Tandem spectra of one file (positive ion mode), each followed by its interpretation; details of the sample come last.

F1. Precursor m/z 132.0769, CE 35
strong (>30%): 90.0550 [C3H8NO2+ loss of CH2N2] 132.0768 [C4H10N3O2+ (precursor)]
medium (5-30%): 44.0495 [C2H6N+ loss of C2H4N2O2]
weak (<5%): 87.0443 87.0553 [C3H7N2O+ loss of CH3NO] 91.0584 114.0664 [C4H8N3O+ loss of H2O] 115.0503 [C4H7N2O2+ loss of NH3] 115.0945
What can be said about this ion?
[M+H]+ of Creatine (C4H9N3O2); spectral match. CN(CC(=O)O)C(=N)N. tR 0.8 min.

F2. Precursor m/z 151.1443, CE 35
strong (>30%): 76.0758 [C3H10NO+ loss of C3H9NO]
medium (5-30%): 88.0394 110.0714
weak (<5%): 59.0731 77.0792 110.0601 124.0872
Identity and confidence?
Ion formula C6H19N2O2+; adduct and structure open. tR 0.9 min.

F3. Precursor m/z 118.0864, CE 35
strong (>30%): 118.0863 [C5H12NO2+ (precursor)]
weak (<5%): 58.0652 [C3H8N+ loss of C2H4O2] 59.0730 72.0557 72.0808 [C4H10N+ loss of CH2O2] 73.0284 [C3H5O2+ loss of C2H7N] 76.0394 [C2H6NO2+ loss of C3H6] 87.0442 [C4H7O2+ loss of CH5N] 100.0757 [C5H10NO+ loss of H2O] 101.0347 101.0599 [C5H9O2+ loss of NH3]
Which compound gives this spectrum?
Ion formula C5H12NO2+; adduct and structure open. tR 0.9 min.

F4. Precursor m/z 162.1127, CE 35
strong (>30%): 162.1126 [C7H16NO3+ (precursor)]
medium (5-30%): 60.0808 [C3H10N+] 87.0442 [C4H7O2+ loss of C3H9NO] 98.0601 [C5H8NO+ loss of C2H8O2] 102.0914 [C5H12NO+ loss of C2H4O2] 103.0391 [C4H7O3+ loss of C3H9N] 126.0913 [C7H12NO+ loss of 2 H2O]
weak (<5%): 55.0543 [C4H7+] 58.0651 [C3H8N+] 72.0444 [C3H6NO+ loss of C4H10O2] 73.0649 [C4H9O+ loss of C3H7NO2] 76.0758 [C3H10NO+ loss of C4H6O2] 84.0809 [C5H10N+ loss of C2H6O3] 85.0283 [C4H5O2+ loss of C3H11NO] 85.0649 [C5H9O+ loss of C2H7NO2] 90.0550 [C3H8NO2+ loss of C4H8O] 99.0636 102.0550 [C4H8NO2+ loss of C3H8O] 116.0707 [C5H10NO2+ loss of C2H6O] 116.1071 [C6H14NO+ loss of CH2O2] 127.0951 144.0656
What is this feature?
Ion formula C7H16NO3+; adduct and structure open. tR 0.9 min.

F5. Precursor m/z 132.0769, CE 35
strong (>30%): 90.0550 [C3H8NO2+ loss of CH2N2] 132.0768 [C4H10N3O2+ (precursor)]
medium (5-30%): 44.0495 [C2H6N+ loss of C2H4N2O2] 115.0947
weak (<5%): 72.0444 86.0600 86.0713 87.0442 87.0554 [C3H7N2O+ loss of CH3NO] 91.0584 114.0549 114.0664 [C4H8N3O+ loss of H2O] 114.0914 115.0502 [C4H7N2O2+ loss of NH3]
Annotation?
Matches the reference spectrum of Creatine. Formula C4H9N3O2, ion [M+H]+, structure CN(CC(=O)O)C(=N)N. Isomers are not excluded. tR 0.9 min.

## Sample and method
MS platform: Thermo Orbitrap Exploris 480
Study design: Urine metabolite profiling of men at baseline altitude and after a month at high altitude to find metabolic changes caused by hypobaric hypoxia.
Sample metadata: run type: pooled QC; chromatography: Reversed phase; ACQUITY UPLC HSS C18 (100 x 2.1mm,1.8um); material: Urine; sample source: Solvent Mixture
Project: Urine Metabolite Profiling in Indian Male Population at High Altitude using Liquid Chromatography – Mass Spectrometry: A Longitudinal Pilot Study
